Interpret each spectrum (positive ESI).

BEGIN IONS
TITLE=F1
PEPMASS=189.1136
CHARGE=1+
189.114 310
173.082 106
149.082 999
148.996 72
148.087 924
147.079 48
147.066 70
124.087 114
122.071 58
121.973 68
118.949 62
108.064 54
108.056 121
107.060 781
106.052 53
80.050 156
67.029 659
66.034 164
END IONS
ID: Tentative composition C10H13N4+. Confidence 0.69. Observed at 7.7 min.
Fragment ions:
- 66.034 C4H4N+
- 67.029 C3H3N2+
- 80.050 C5H6N+
- 107.060 C6H7N2+ loss of C4H6N2
- 108.056 C5H6N3+ loss of C5H7N
- 122.071 C6H8N3+ loss of C4H5N
- 124.087 C6H10N3+ loss of C4H3N
- 147.066 C7H7N4+ loss of C3H6
- 148.087 C8H10N3+ loss of C2H3N
- 149.082 C7H9N4+ loss of C3H4
- 173.082 C9H9N4+ loss of CH4
- 189.114 precursor

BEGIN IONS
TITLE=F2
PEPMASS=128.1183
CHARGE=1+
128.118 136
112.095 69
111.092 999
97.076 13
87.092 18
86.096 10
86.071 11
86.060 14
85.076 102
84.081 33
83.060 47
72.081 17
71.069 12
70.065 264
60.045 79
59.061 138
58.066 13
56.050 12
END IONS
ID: Composition C6H14N3+; not identified further. Confidence 1.00. Observed at 7.7 min.
Possible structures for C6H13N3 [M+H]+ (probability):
- 2-(2-methyl-4,5-dihydroimidazol-1-yl)ethanamine, CC1=NCCN1CCN, p=0.10
- other, p=0.90
Fragment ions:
- 59.061 C2H7N2+ loss of C4H7N
- 70.065 C4H8N+ loss of C2H6N2
- 83.060 C4H7N2+ loss of C2H7N
- 85.076 C4H9N2+ loss of C2H5N
- 111.092 C6H11N2+ loss of NH3
- 128.118 precursor

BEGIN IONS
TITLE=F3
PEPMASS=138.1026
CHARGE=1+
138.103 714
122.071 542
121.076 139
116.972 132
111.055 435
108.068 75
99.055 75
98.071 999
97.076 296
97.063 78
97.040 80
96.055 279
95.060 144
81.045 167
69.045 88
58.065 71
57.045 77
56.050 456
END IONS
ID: Composition C7H12N3+; not identified further. Confidence 0.96. Observed at 7.8 min.
Fragment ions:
- 56.050 C3H6N+ loss of C4H6N2
- 57.045 C2H5N2+ loss of C5H7N
- 58.065 C3H8N+ loss of C4H4N2
- 69.045 C3H5N2+ loss of C4H7N
- 81.045 C4H5N2+ loss of C3H7N
- 95.060 C5H7N2+ loss of C2H5N
- 96.055 C4H6N3+ loss of C3H6
- 97.076 C5H9N2+ loss of C2H3N
- 98.071 C4H8N3+ loss of C3H4
- 121.076 C7H9N2+ loss of NH3
- 122.071 C6H8N3+ loss of CH4
- 138.103 precursor

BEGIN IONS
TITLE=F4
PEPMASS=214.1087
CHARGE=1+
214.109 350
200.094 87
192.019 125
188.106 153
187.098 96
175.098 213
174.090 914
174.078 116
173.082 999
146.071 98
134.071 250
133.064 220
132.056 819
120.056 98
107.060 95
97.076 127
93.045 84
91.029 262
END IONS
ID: Composition C11H12N5+; not identified further. Confidence 0.96. Observed at 7.8 min.
Fragment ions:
- 91.029 C5H3N2+
- 93.045 C5H5N2+
- 97.076 C5H9N2+
- 107.060 C6H7N2+
- 120.056 C6H6N3+ loss of C5H6N2
- 132.056 C7H6N3+ loss of C4H6N2
- 133.064 C7H7N3+•
- 134.071 C7H8N3+ loss of C4H4N2
- 146.071 C8H8N3+ loss of C3H4N2
- 173.082 C9H9N4+ loss of C2H3N
- 174.078 C8H8N5+ loss of C3H4
- 174.090 C9H10N4+•
- 175.098 C9H11N4+ loss of C2HN
- 187.098 C10H11N4+ loss of HCN
- 188.106 C10H12N4+•
- 200.094 C10H10N5+ loss of CH2
- 214.109 precursor

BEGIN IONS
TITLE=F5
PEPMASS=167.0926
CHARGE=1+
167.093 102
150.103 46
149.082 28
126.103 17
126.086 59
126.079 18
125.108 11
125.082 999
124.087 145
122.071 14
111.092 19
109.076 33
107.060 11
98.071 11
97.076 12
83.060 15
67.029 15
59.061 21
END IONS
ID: Composition C7H11N4O+; not identified further. Confidence 0.98. Observed at 7.8 min.
Fragment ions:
- 124.087 C6H10N3+ loss of HNCO
- 125.082 C5H9N4+ loss of C2H2O
- 167.093 precursor

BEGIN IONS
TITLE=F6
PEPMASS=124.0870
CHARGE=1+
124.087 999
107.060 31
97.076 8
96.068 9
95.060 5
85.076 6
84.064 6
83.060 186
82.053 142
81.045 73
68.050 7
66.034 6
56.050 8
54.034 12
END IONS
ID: Composition C6H10N3+; not identified further. Confidence 1.00. Observed at 7.9 min.
Fragment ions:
- 54.034 C3H4N+ loss of C3H6N2
- 56.050 C3H6N+ loss of C3H4N2
- 81.045 C4H5N2+ loss of C2H5N
- 83.060 C4H7N2+ loss of C2H3N
- 97.076 C5H9N2+ loss of HCN
- 107.060 C6H7N2+ loss of NH3
- 124.087 precursor

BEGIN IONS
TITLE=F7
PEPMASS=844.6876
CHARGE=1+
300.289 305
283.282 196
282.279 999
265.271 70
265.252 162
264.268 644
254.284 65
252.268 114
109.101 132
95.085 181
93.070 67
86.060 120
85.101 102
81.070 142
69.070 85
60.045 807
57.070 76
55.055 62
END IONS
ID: Ion C48H94NO10+, likely [M+H]+ of C48H93NO10; structure open. Confidence 0.94. Observed at 7.9 min.
Fragment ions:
- 55.055 C4H7+
- 57.070 C4H9+
- 60.045 C2H6NO+
- 69.070 C5H9+
- 81.070 C6H9+
- 85.101 C6H13+
- 86.060 C4H8NO+
- 93.070 C7H9+
- 95.085 C7H11+
- 109.101 C8H13+
- 252.268 C17H34N+
- 254.284 C17H36N+
- 264.268 C18H34N+
- 265.252 C18H33O+
- 282.279 C18H36NO+
- 300.289 C18H38NO2+

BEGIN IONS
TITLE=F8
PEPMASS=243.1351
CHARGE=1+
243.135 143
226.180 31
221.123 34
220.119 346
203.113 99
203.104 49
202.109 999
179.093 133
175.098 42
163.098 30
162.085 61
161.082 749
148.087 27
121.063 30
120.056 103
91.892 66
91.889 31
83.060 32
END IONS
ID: Composition C12H15N6+; not identified further. Another ion of the same compound would help confirm this. Confidence 0.97. Observed at 7.9 min.
Fragment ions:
- 120.056 C6H6N3+
- 161.082 C8H9N4+ loss of C4H6N2
- 175.098 C9H11N4+ loss of C3H4N2
- 202.109 C10H12N5+ loss of C2H3N
- 203.104 C9H11N6+ loss of C3H4
- 243.135 precursor

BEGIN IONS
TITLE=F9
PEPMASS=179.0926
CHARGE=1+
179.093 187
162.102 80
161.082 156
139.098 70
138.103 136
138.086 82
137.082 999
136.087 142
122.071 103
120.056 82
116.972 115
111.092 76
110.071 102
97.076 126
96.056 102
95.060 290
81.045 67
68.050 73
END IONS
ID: Composition C8H11N4O+; not identified further. Confidence 0.96. Observed at 8.0 min.
Fragment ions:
- 68.050 C4H6N+
- 81.045 C4H5N2+ loss of C4H6N2O
- 95.060 C5H7N2+ loss of C3H4N2O
- 96.056 C4H6N3+ loss of C4H5NO
- 97.076 C5H9N2+ loss of C3H2N2O
- 110.071 C5H8N3+ loss of C3H3NO
- 111.092 C6H11N2+ loss of C2N2O
- 120.056 C6H6N3+ loss of C2H5NO
- 122.071 C6H8N3+ loss of C2H3NO
- 136.087 C7H10N3+ loss of HNCO
- 137.082 C6H9N4+ loss of C2H2O
- 161.082 C8H9N4+ loss of H2O
- 179.093 precursor

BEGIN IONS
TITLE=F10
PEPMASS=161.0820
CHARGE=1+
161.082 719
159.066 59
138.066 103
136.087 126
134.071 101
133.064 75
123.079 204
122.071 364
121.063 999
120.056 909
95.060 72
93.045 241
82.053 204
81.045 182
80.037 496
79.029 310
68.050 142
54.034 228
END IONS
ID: Composition C8H9N4+; not identified further. Confidence 1.00. Observed at 8.0 min.
Fragment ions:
- 54.034 C3H4N+
- 68.050 C4H6N+ loss of C4H3N3
- 79.029 C4H3N2+ loss of C4H6N2
- 80.037 C4H4N2+•
- 81.045 C4H5N2+ loss of C4H4N2
- 93.045 C5H5N2+ loss of C3H4N2
- 95.060 C5H7N2+ loss of C3H2N2
- 120.056 C6H6N3+ loss of C2H3N
- 121.063 C6H7N3+•
- 122.071 C6H8N3+ loss of C2HN
- 134.071 C7H8N3+ loss of HCN
- 161.082 precursor

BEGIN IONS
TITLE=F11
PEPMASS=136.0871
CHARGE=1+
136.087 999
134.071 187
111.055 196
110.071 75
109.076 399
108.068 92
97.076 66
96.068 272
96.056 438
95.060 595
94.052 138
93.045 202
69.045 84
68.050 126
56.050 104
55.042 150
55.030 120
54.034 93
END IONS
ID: Composition C7H10N3+; not identified further. Confidence 0.94. Observed at 8.0 min.
Fragment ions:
- 54.034 C3H4N+ loss of C4H6N2
- 55.030 C2H3N2+ loss of C5H7N
- 56.050 C3H6N+ loss of C4H4N2
- 68.050 C4H6N+ loss of C3H4N2
- 69.045 C3H5N2+ loss of C4H5N
- 93.045 C5H5N2+ loss of C2H5N
- 94.052 C5H6N2+•
- 95.060 C5H7N2+ loss of C2H3N
- 96.056 C4H6N3+ loss of C3H4
- 97.076 C5H9N2+ loss of C2HN
- 108.068 C6H8N2+•
- 109.076 C6H9N2+ loss of HCN
- 110.071 C5H8N3+ loss of C2H2
- 136.087 precursor

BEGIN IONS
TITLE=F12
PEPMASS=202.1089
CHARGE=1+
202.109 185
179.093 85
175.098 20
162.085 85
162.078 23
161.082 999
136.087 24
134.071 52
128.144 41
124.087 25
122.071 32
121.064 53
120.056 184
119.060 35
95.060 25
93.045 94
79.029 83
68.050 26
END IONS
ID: Composition C10H12N5+; not identified further. Confidence 0.99. Observed at 8.0 min.
Fragment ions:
- 79.029 C4H3N2+
- 93.045 C5H5N2+
- 120.056 C6H6N3+ loss of C4H6N2
- 134.071 C7H8N3+ loss of C3H4N2
- 161.082 C8H9N4+ loss of C2H3N
- 202.109 precursor

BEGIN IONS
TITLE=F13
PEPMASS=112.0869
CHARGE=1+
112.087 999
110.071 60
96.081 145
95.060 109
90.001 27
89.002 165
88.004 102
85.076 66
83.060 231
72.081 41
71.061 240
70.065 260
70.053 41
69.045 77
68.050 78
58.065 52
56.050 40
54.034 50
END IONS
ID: Composition C5H10N3+; not identified further. Confidence 1.00. Observed at 8.1 min.
Fragment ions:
- 54.034 C3H4N+ loss of C2H6N2
- 56.050 C3H6N+ loss of C2H4N2
- 58.065 C3H8N+ loss of C2H2N2
- 68.050 C4H6N+ loss of CH4N2
- 69.045 C3H5N2+ loss of C2H5N
- 70.065 C4H8N+ loss of CH2N2
- 71.061 C3H7N2+ loss of C2H3N
- 72.081 C4H10N+ loss of CN2
- 83.060 C4H7N2+ loss of CH3N
- 85.076 C4H9N2+ loss of HCN
- 95.060 C5H7N2+ loss of NH3
- 112.087 precursor

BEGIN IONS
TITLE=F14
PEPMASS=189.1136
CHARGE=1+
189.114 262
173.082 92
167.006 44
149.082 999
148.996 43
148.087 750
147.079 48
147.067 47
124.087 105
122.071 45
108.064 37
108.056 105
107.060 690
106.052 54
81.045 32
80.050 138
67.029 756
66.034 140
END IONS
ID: Tentative composition C10H13N4+. Confidence 0.69. Observed at 8.1 min.
Fragment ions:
- 66.034 C4H4N+
- 67.029 C3H3N2+
- 80.050 C5H6N+
- 107.060 C6H7N2+ loss of C4H6N2
- 108.056 C5H6N3+ loss of C5H7N
- 122.071 C6H8N3+ loss of C4H5N
- 124.087 C6H10N3+ loss of C4H3N
- 147.067 C7H7N4+ loss of C3H6
- 148.087 C8H10N3+ loss of C2H3N
- 149.082 C7H9N4+ loss of C3H4
- 173.082 C9H9N4+ loss of CH4
- 189.114 precursor

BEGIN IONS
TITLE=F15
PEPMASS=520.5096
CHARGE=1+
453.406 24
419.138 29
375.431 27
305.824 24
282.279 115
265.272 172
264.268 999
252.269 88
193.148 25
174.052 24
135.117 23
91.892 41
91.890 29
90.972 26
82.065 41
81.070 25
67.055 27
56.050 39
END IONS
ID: Level 3: Cer 18:1;O2/16:0 | C34H67NO3 | [M+H-H2O]+. Observed at 8.1 min.
Fragment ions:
- 82.065 C5H8N+
- 252.269 C17H34N+
- 264.268 C18H34N+
- 282.279 C18H36NO+

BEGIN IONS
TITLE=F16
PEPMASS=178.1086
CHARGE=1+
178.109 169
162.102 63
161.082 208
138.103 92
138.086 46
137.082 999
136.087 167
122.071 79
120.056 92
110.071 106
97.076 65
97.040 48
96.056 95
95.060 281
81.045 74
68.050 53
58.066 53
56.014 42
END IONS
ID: Composition C8H12N5+; not identified further. Confidence 1.00. Observed at 8.1 min.
Fragment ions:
- 58.066 C3H8N+
- 68.050 C4H6N+
- 81.045 C4H5N2+ loss of C4H7N3
- 95.060 C5H7N2+ loss of C3H5N3
- 96.056 C4H6N3+ loss of C4H6N2
- 97.076 C5H9N2+ loss of C3H3N3
- 110.071 C5H8N3+ loss of C3H4N2
- 120.056 C6H6N3+ loss of C2H6N2
- 122.071 C6H8N3+ loss of C2H4N2
- 136.087 C7H10N3+ loss of CH2N2
- 137.082 C6H9N4+ loss of C2H3N
- 138.103 C7H12N3+ loss of CN2
- 161.082 C8H9N4+ loss of NH3
- 178.109 precursor

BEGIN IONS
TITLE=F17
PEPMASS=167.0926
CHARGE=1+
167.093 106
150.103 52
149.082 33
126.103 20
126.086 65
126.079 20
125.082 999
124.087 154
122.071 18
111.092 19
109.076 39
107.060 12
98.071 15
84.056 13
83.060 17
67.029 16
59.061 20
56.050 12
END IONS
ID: Composition C7H11N4O+; not identified further. Class: Organonitrogen compounds. Confidence 0.98. Observed at 8.2 min.
Fragment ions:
- 124.087 C6H10N3+ loss of HNCO
- 125.082 C5H9N4+ loss of C2H2O
- 167.093 precursor

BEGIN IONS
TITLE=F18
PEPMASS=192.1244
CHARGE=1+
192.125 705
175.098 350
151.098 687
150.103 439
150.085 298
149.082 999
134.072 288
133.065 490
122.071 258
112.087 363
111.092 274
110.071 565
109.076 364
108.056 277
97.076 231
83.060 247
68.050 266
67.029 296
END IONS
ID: Tentative composition C9H14N5+. Confidence 0.56. Observed at 8.2 min.
Fragment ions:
- 67.029 C3H3N2+
- 68.050 C4H6N+
- 83.060 C4H7N2+
- 97.076 C5H9N2+ loss of C4H5N3
- 108.056 C5H6N3+ loss of C4H8N2
- 109.076 C6H9N2+ loss of C3H5N3
- 110.071 C5H8N3+ loss of C4H6N2
- 111.092 C6H11N2+ loss of C3H3N3
- 112.087 C5H10N3+ loss of C4H4N2
- 122.071 C6H8N3+ loss of C3H6N2
- 134.072 C7H8N3+ loss of C2H6N2
- 149.082 C7H9N4+ loss of C2H5N
- 150.103 C8H12N3+ loss of CH2N2
- 151.098 C7H11N4+ loss of C2H3N
- 175.098 C9H11N4+ loss of NH3
- 192.125 precursor

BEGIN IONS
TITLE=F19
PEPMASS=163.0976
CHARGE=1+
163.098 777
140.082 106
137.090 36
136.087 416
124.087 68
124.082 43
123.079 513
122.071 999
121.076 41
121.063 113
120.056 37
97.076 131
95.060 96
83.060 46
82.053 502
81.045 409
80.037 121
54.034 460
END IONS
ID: Composition C8H11N4+; not identified further. Confidence 1.00. Observed at 8.2 min.
Fragment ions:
- 54.034 C3H4N+
- 80.037 C4H4N2+•
- 81.045 C4H5N2+ loss of C4H6N2
- 83.060 C4H7N2+ loss of C4H4N2
- 95.060 C5H7N2+ loss of C3H4N2
- 97.076 C5H9N2+ loss of C3H2N2
- 121.063 C6H7N3+•
- 121.076 C7H9N2+ loss of CH2N2
- 122.071 C6H8N3+ loss of C2H3N
- 123.079 C6H9N3+•
- 124.087 C6H10N3+ loss of C2HN
- 136.087 C7H10N3+ loss of HCN
- 163.098 precursor

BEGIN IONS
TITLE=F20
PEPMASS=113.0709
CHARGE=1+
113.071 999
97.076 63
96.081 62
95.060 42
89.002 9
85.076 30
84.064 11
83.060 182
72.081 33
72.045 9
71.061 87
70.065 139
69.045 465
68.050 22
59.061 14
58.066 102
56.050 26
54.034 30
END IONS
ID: Composition C5H9N2O+; not identified further. Confidence 1.00. Observed at 8.2 min.
Fragment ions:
- 54.034 C3H4N+ loss of C2H5NO
- 56.050 C3H6N+ loss of C2H3NO
- 58.066 C3H8N+ loss of C2HNO
- 68.050 C4H6N+ loss of CH3NO
- 69.045 C3H5N2+ loss of C2H4O
- 70.065 C4H8N+ loss of HNCO
- 71.061 C3H7N2+ loss of C2H2O
- 83.060 C4H7N2+ loss of CH2O
- 85.076 C4H9N2+ loss of CO
- 95.060 C5H7N2+ loss of H2O
- 113.071 precursor

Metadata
Mass spectrometer: Q Exactive
Sample: run type: blank
Project: Mice GI lumen contents
Keywords: Metabolomics, Mice, Mice GI contents
Repository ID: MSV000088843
